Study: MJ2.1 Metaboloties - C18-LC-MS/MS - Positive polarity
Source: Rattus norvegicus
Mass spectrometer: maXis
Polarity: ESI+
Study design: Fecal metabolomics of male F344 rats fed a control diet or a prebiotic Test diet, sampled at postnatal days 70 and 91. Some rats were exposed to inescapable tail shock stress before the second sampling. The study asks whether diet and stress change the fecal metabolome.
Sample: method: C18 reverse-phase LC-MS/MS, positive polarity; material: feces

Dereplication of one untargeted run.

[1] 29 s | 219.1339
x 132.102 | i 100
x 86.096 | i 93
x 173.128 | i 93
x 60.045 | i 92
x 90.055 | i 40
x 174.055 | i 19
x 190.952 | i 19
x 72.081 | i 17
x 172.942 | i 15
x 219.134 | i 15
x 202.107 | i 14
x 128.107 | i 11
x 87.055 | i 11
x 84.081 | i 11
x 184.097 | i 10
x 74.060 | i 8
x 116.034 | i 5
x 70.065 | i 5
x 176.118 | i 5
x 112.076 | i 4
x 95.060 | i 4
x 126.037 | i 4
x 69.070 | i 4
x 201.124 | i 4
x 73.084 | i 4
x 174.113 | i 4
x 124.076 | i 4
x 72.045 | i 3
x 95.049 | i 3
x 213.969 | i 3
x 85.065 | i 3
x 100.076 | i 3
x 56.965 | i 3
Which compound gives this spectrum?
Formula C9H18N2O4, ion [M+H]+. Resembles Serylleucine (CC(C)CC(NC(=O)C(N)CO)C(=O)O) but not peak for peak; possibly an isomer. Ambiguous: Ser-Ile (CCC(C)C(NC(=O)C(N)CO)C(=O)O) fits too.
Fragment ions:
- 60.045 C2H6NO+
- 69.070 C5H9+
- 70.065 C4H8N+
- 72.081 C4H10N+
- 74.060 C3H8NO+
- 84.081 C5H10N+
- 86.096 C5H12N+
- 87.055 C3H7N2O+
- 128.107 C7H14NO+ loss of C2H5NO3
- 132.102 C6H14NO2+ loss of C3H5NO2
- 173.128 C8H17N2O2+ loss of CH2O2
- 201.124 C9H17N2O3+ loss of H2O
- 219.134 precursor

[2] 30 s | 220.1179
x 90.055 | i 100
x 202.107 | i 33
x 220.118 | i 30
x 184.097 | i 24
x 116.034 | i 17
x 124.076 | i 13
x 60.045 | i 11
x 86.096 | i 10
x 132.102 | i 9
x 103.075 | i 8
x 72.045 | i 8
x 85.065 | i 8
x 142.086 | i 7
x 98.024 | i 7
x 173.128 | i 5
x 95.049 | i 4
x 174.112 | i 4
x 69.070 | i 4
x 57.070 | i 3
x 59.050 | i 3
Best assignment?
Level 2: pantothenic acid | C9H17NO5 | [M+H]+ | OC(=O)CCNC(=O)C(O)C(C)(C)CO.
Fragment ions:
- 57.070 C4H9+
- 59.050 C3H7O+
- 69.070 C5H9+
- 72.045 C3H6NO+
- 85.065 C5H9O+
- 86.096 C5H12N+
- 90.055 C3H8NO2+
- 95.049 C6H7O+
- 98.024 C4H4NO2+
- 103.075 C5H11O2+
- 116.034 C4H6NO3+
- 124.076 C7H10NO+ loss of C2H8O4
- 142.086 C7H12NO2+ loss of C2H6O3
- 174.112 C8H16NO3+ loss of CH2O2
- 184.097 C9H14NO3+ loss of 2 H2O
- 202.107 C9H16NO4+ loss of H2O
- 220.118 precursor

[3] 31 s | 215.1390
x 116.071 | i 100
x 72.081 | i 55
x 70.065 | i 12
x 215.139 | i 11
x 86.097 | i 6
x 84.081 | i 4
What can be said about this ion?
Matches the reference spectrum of Valylproline. Formula C10H18N2O3, ion [M+H]+, structure O=C(C(N)C(C)C)N1CCCC1C(=O)O.
Fragment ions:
- 70.065 C4H8N+ pyrrolinium (proline/pyrrolidine immonium)
- 72.081 C4H10N+ valine immonium
- 84.081 C5H10N+
- 86.097 C5H12N+
- 116.071 C5H10NO2+ loss of C5H9NO
- 215.139 precursor

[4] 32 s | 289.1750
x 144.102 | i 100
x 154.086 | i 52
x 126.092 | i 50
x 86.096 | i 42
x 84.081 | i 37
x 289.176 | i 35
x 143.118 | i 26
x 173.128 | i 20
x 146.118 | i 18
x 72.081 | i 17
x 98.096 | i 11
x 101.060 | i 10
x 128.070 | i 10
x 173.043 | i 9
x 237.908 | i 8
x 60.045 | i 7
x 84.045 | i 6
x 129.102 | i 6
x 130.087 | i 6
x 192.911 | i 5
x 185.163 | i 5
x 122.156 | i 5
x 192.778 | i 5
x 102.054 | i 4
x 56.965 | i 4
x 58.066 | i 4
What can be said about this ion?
Likely formula C13H24N2O5 ([M+H]+, ion C13H25N2O5+).
Fragment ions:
- 60.045 C2H6NO+
- 72.081 C4H10N+
- 84.045 C4H6NO+
- 84.081 C5H10N+
- 86.096 C5H12N+
- 98.096 C6H12N+
- 101.060 C5H9O2+
- 102.054 C4H8NO2+
- 126.092 C7H12NO+
- 128.070 C6H10NO2+
- 129.102 C6H13N2O+
- 130.087 C6H12NO2+
- 143.118 C7H15N2O+
- 144.102 C7H14NO2+
- 146.118 C7H16NO2+
- 154.086 C8H12NO2+
- 173.043 C7H9O5+
- 173.128 C8H17N2O2+
- 289.176 precursor

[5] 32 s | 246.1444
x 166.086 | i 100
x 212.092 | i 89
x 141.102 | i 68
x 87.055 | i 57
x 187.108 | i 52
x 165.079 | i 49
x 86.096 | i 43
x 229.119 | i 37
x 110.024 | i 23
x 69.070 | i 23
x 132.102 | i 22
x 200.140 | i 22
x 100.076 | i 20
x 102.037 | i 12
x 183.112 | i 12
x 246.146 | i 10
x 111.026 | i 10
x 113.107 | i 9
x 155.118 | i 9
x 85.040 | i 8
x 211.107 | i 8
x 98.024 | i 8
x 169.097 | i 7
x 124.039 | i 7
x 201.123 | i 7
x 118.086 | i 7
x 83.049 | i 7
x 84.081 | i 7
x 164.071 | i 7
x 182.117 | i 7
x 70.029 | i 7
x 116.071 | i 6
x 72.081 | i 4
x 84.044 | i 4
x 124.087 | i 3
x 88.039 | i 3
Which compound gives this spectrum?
Likely formula C10H19N3O4 ([M+H]+, ion C10H20N3O4+). Class: Carboxylic acids and derivatives.
Candidates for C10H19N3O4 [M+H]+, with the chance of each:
- 18% Asparaginyl-Isoleucine, CCC(C)C(NC(=O)C(N)CC(N)=O)C(=O)O
- 4% Asn-Leu, CC(C)CC(NC(=O)C(N)CC(N)=O)C(=O)O
- 78% not listed
Fragment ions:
- 69.070 C5H9+
- 70.029 C3H4NO+
- 83.049 C5H7O+
- 84.081 C5H10N+
- 85.040 C3H5N2O+
- 86.096 C5H12N+
- 87.055 C3H7N2O+
- 98.024 C4H4NO2+
- 100.076 C5H10NO+
- 110.024 C5H4NO2+
- 113.107 C6H13N2+
- 116.071 C5H10NO2+
- 118.086 C5H12NO2+
- 124.039 C6H6NO2+
- 132.102 C6H14NO2+
- 141.102 C7H13N2O+
- 155.118 C8H15N2O+ loss of C2H5NO3
- 164.071 C9H10NO2+ loss of CH10N2O2
- 165.079 C9H11NO2+•
- 166.086 C9H12NO2+ loss of CH8N2O2
- 169.097 C8H13N2O2+ loss of C2H7NO2
- 183.112 C9H15N2O2+ loss of CH5NO2
- 187.108 C8H15N2O3+ loss of C2H5NO
- 200.140 C9H18N3O2+ loss of CH2O2
- 201.123 C9H17N2O3+ loss of CH3NO
- 211.107 C10H15N2O3+ loss of H2O + NH3
- 229.119 C10H17N2O4+ loss of NH3
- 246.146 precursor

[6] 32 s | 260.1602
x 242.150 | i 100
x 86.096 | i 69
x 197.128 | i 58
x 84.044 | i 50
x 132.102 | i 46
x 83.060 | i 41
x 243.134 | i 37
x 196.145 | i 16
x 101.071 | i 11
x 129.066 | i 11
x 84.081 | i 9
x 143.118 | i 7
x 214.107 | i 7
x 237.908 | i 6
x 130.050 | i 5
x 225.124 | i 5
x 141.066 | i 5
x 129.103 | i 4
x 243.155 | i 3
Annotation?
Likely formula C11H21N3O4 ([M+H]+, ion C11H22N3O4+).
Candidates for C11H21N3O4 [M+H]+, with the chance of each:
- 10% Gln-Ile, CCC(C)C(NC(=O)C(N)CCC(N)=O)C(=O)O
- 6% Gln-Leu, CC(C)CC(NC(=O)C(N)CCC(N)=O)C(=O)O
- 84% not listed
Fragment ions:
- 83.060 C4H7N2+
- 84.044 C4H6NO+
- 84.081 C5H10N+
- 86.096 C5H12N+
- 101.071 C4H9N2O+
- 129.066 C5H9N2O2+
- 129.103 C6H13N2O+
- 130.050 C5H8NO3+
- 132.102 C6H14NO2+
- 141.066 C6H9N2O2+
- 143.118 C7H15N2O+
- 196.145 C10H18N3O+ loss of CH2O2 + H2O
- 197.128 C10H17N2O2+ loss of CH5NO2
- 214.107 C10H16NO4+ loss of CH6N2
- 225.124 C11H17N2O3+ loss of H2O + NH3
- 242.150 C11H20N3O3+ loss of H2O
- 243.134 C11H19N2O4+ loss of NH3

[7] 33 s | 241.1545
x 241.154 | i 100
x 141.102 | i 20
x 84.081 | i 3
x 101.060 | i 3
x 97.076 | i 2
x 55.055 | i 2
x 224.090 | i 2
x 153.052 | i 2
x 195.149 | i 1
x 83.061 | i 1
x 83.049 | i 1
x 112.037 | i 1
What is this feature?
Composition C12H21N2O3+; not identified further.
Fragment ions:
- 55.055 C4H7+
- 84.081 C5H10N+
- 97.076 C5H9N2+
- 101.060 C5H9O2+
- 141.102 C7H13N2O+
- 195.149 C11H19N2O+ loss of CH2O2
- 241.154 precursor

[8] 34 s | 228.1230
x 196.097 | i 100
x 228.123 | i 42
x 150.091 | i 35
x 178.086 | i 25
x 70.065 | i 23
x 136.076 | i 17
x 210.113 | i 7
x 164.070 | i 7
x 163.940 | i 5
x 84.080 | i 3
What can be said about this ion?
Composition C11H18NO4+; not identified further.
Fragment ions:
- 70.065 C4H8N+
- 136.076 C8H10NO+ loss of C3H8O3
- 150.091 C9H12NO+ loss of C2H6O3
- 164.070 C9H10NO2+ loss of C2H8O2
- 178.086 C10H12NO2+ loss of CH6O2
- 196.097 C10H14NO3+ loss of CH4O
- 210.113 C11H16NO3+ loss of H2O
- 228.123 precursor

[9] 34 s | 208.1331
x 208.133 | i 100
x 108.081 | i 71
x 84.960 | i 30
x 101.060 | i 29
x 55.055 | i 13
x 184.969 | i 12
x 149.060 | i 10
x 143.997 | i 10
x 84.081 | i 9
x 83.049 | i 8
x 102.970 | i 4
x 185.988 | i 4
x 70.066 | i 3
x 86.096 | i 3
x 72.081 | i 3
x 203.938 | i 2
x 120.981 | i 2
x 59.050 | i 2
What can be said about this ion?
Composition C12H18NO2+; not identified further.
Fragment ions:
- 55.055 C4H7+
- 70.066 C4H8N+
- 83.049 C5H7O+
- 84.081 C5H10N+
- 101.060 C5H9O2+
- 108.081 C7H10N+
- 149.060 C9H9O2+ loss of C3H9N
- 208.133 precursor

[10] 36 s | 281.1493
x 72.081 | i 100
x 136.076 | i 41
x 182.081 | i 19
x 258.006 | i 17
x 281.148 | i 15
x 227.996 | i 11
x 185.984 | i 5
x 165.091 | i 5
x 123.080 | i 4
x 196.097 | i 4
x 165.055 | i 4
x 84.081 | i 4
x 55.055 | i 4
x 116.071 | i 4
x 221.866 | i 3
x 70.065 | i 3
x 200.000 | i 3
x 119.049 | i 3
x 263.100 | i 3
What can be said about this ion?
C14H20N2O4, [M+H]+: Val-Tyr or an isomer (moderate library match). CC(C)C(N)C(=O)NC(Cc1ccc(O)cc1)C(=O)O.
Fragment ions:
- 55.055 C4H7+
- 72.081 C4H10N+
- 119.049 C8H7O+
- 136.076 C8H10NO+
- 165.055 C9H9O3+
- 182.081 C9H12NO3+ loss of C5H9NO
- 281.148 precursor

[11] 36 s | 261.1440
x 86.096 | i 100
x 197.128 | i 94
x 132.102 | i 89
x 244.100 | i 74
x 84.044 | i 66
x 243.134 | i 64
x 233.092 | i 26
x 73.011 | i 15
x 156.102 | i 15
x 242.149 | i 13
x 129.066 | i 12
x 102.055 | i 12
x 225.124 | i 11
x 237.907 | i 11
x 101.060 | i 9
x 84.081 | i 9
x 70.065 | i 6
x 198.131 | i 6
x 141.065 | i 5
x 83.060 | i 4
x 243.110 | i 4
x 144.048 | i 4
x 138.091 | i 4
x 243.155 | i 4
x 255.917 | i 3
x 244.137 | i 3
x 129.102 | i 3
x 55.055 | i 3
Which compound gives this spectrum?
Likely formula C11H20N2O5 ([M+H]+, ion C11H21N2O5+).
Candidates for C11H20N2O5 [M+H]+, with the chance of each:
- 19% Glu-Leu, CC(C)CC(NC(=O)C(N)CCC(=O)O)C(=O)O
- 10% glutamylisoleucine, CCC(C)C(NC(=O)C(N)CCC(=O)O)C(=O)O
- 71% not listed
Fragment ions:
- 70.065 C4H8N+
- 83.060 C4H7N2+
- 84.044 C4H6NO+
- 84.081 C5H10N+
- 86.096 C5H12N+
- 101.060 C5H9O2+
- 102.055 C4H8NO2+
- 129.066 C5H9N2O2+
- 132.102 C6H14NO2+
- 138.091 C8H12NO+
- 141.065 C6H9N2O2+
- 156.102 C8H14NO2+
- 197.128 C10H17N2O2+ loss of CH2O2 + H2O
- 225.124 C11H17N2O3+ loss of 2 H2O
- 243.134 C11H19N2O4+ loss of H2O

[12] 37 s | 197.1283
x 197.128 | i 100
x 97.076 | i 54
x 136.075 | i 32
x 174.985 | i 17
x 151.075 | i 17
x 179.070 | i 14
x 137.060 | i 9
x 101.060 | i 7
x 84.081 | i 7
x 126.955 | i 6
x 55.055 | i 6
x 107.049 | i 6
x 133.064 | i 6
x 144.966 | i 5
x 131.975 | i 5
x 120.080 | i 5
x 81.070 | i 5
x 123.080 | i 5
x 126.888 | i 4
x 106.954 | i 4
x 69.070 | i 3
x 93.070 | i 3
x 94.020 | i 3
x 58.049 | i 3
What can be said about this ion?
Composition C10H17N2O2+; not identified further.
Candidates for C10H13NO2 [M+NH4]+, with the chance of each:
- 36% Salsolinol, CC1NCCc2cc(O)c(O)cc21
- 64% not listed
Fragment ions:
- 55.055 C4H7+
- 69.070 C5H9+
- 81.070 C6H9+
- 84.081 C5H10N+
- 93.070 C7H9+
- 97.076 C5H9N2+
- 101.060 C5H9O2+ loss of C5H8N2
- 107.049 C7H7O+ loss of C3H10N2O
- 120.080 C8H10N+ loss of C2H7NO2
- 123.080 C8H11O+ loss of C2H6N2O
- 133.064 C9H9O+ loss of CH8N2O
- 136.075 C8H10NO+ loss of C2H7NO
- 137.060 C8H9O2+ loss of C2H8N2
- 151.075 C9H11O2+ loss of CH6N2
- 197.128 precursor

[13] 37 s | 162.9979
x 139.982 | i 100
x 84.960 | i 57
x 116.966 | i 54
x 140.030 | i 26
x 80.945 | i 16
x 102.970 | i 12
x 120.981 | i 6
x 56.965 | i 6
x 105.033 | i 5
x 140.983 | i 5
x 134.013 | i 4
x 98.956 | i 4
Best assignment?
Not annotated.

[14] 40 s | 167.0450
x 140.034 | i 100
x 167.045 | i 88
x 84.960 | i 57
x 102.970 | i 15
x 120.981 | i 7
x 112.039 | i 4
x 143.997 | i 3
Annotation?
Likely formula C7H6N2O3 ([M+H]+, ion C7H7N2O3+). Class: Pyridines and derivatives.
Candidates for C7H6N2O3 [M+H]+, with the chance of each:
- 12% 6-carbamoylpyridine-2-carboxylic acid, NC(=O)c1cccc(C(=O)O)n1
- 8% 2-carbamoylpyridine-4-carboxylic acid, NC(=O)c1cc(C(=O)O)ccn1
- 80% not listed
Fragment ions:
- 140.034 C6H6NO3+ loss of HCN
- 167.045 precursor

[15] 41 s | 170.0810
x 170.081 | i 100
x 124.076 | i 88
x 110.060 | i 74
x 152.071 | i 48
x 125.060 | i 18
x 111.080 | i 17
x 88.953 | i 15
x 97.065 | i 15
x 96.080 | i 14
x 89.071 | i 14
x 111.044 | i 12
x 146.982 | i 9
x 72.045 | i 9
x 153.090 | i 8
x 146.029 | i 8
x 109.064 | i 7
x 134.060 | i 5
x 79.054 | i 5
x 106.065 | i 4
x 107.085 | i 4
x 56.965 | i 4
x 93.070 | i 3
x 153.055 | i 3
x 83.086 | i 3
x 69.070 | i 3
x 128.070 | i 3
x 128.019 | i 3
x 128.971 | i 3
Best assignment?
Composition C8H12NO3+; not identified further.
Fragment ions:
- 72.045 C3H6NO+ loss of C5H6O2
- 79.054 C6H7+ loss of C2H5NO3
- 96.080 C6H10N+ loss of C2H2O3
- 97.065 C6H9O+ loss of C2H3NO2
- 106.065 C7H8N+ loss of CH2O2 + H2O
- 109.064 C7H9O+ loss of CH3NO2
- 110.060 C6H8NO+ loss of C2H4O2
- 111.044 C6H7O2+ loss of C2H5NO
- 111.080 C7H11O+ loss of CHNO2
- 124.076 C7H10NO+ loss of CH2O2
- 125.060 C7H9O2+ loss of CH3NO
- 134.060 C8H8NO+ loss of 2 H2O
- 152.071 C8H10NO2+ loss of H2O
- 170.081 precursor

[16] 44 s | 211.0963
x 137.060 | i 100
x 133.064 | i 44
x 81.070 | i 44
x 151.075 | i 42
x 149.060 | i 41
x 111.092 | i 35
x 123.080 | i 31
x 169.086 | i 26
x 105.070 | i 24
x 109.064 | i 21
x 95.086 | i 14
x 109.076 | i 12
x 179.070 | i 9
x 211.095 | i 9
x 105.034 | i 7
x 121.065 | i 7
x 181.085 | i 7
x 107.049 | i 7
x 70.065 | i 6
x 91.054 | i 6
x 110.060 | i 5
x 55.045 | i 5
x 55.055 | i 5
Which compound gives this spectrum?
Composition C11H15O4+; not identified further.
Fragment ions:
- 55.055 C4H7+
- 81.070 C6H9+
- 91.054 C7H7+
- 95.086 C7H11+
- 105.034 C7H5O+
- 105.070 C8H9+
- 107.049 C7H7O+
- 109.064 C7H9O+
- 121.065 C8H9O+ loss of C3H6O3
- 123.080 C8H11O+ loss of C3H4O3
- 133.064 C9H9O+ loss of C2H6O3
- 137.060 C8H9O2+ loss of C3H6O2
- 149.060 C9H9O2+ loss of C2H6O2
- 151.075 C9H11O2+ loss of C2H4O2
- 169.086 C9H13O3+ loss of C2H2O
- 179.070 C10H11O3+ loss of CH4O
- 181.085 C10H13O3+ loss of CH2O
- 211.095 precursor

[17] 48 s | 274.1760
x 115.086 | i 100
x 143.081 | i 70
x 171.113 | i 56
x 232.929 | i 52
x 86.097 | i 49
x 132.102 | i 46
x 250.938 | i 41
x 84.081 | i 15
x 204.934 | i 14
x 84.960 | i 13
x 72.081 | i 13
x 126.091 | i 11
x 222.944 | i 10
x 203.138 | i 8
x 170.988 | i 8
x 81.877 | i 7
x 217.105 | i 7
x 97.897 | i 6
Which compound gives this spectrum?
Likely formula C12H23N3O4 ([M+H]+, ion C12H24N3O4+).
Fragment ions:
- 72.081 C4H10N+
- 84.081 C5H10N+
- 86.097 C5H12N+
- 115.086 C5H11N2O+
- 126.091 C7H12NO+
- 132.102 C6H14NO2+
- 143.081 C6H11N2O2+
- 171.113 C8H15N2O2+
- 203.138 C9H19N2O3+ loss of C3H5NO

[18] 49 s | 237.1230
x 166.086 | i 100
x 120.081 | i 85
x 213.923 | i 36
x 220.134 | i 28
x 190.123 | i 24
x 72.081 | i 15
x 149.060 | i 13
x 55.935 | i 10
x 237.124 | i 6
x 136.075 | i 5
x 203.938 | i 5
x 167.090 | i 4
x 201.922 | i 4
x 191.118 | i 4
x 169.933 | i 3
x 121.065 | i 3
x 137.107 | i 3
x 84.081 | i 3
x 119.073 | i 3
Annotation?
Likely formula C12H16N2O3 ([M+H]+, ion C12H17N2O3+). Class: Carboxylic acids and derivatives.
Candidates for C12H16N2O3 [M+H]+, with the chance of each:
- 16% Ala-phe, CC(N)C(=O)NC(Cc1ccccc1)C(=O)O
- 10% beta-Ala-Phe, NCCC(=O)NC(Cc1ccccc1)C(=O)O
- 3% 2-[[2-(methylamino)acetyl]amino]-3-phenylpropanoic acid, CNCC(=O)NC(Cc1ccccc1)C(=O)O (in silico)
- 71% not listed
Fragment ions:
- 72.081 C4H10N+
- 120.081 C8H10N+
- 136.075 C8H10NO+
- 149.060 C9H9O2+ loss of C3H8N2O
- 166.086 C9H12NO2+ loss of C3H5NO
- 237.124 precursor
